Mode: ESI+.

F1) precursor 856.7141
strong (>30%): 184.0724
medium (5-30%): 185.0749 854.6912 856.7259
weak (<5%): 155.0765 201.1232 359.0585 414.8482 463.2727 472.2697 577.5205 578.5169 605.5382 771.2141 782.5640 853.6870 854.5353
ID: [M+H]+ of PC O-42:2, C50H98NO7P (rule-based lipid annotation). Eluted at 7.5 min.

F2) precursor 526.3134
strong (>30%): 184.0731 341.3037 [C21H41O3+]
medium (5-30%): 95.0851 [C7H11+] 98.9840 [H4O4P+] 155.0117 173.0222 185.0786 342.3065 354.2993 [C21H40NO3+]
weak (<5%): 86.0944 88.0371 88.0544 97.0994 104.1032 106.0524 109.0981 109.1117 111.1202 123.1166 125.1334 131.1064 136.1215 139.1512 165.0480 167.1382 174.0282 196.1068 217.1345 220.9478 339.2837 343.3080 355.3111 358.3021 421.2710 443.7291 465.2291
ID: Lipid LPS 18:0 (C24H48NO9P, [M+H]+); chains and positions are not fixed. Confidence 0.91. Eluted at 7.3 min.

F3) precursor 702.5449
strong (>30%): 184.0725
medium (5-30%): 337.2724 [C21H37O3+] 339.2879 [C21H39O3+] 340.2908
weak (<5%): 135.1153 185.0763 279.2675 338.2809 364.2634
ID: The ion is C39H77NO7P+. Confidence 0.96. Eluted at 7.5 min.

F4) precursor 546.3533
strong (>30%): 184.0730 487.2780 [C23H45NaO7P+]
medium (5-30%): 104.1066 [C5H14NO+] 146.9801 [C2H5NaO4P+] 195.0036 341.3022 [C21H41O3+] 443.2527 461.2625 488.2776 546.3463 [precursor]
weak (<5%): 86.0949 105.1098 110.0192 114.0567 125.0029 138.0581 177.1122 291.2461 342.3116 343.3121 462.2589 488.5624 489.2861 495.2380 497.2443 506.3595 543.8458
ID: Tentative: LPC 18:0 (C26H54NO7P, [M+Na]+). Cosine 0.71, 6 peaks. Eluted at 7.4 min.

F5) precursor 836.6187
strong (>30%): 184.0723
medium (5-30%): 125.0002 185.0759 203.1802 207.9984 [C5H7NO6P+] 285.2177 341.3049 361.2689 363.2812 474.3693 [C26H53NO4P+] 575.5084 576.5187 577.5284 652.5361 655.5659 695.6239 747.4990 836.6307
weak (<5%): 107.1191 131.0809 138.0523 233.1689 287.2328 313.2695 365.3142 [C20H46O3P+] 492.4808 569.2492 594.2947 603.5429 665.3542 688.4034 696.6273 715.4465 773.5140 789.9900 822.7741
ID: [M+H]+ of PC 40:5, C48H86NO8P (rule-based lipid annotation). Only the total of carbons and double bonds is known. Eluted at 7.5 min.

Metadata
Organism or sample type: Homo sapiens
Acquired on: maXis
Method: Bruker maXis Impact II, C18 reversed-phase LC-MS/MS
Extract: ethyl acetate and methanol
Clinical group: cystic fibrosis
Material: sputum
Study: Longitudinal CF Sputum Samples
Keywords: Cystic Fibrosis
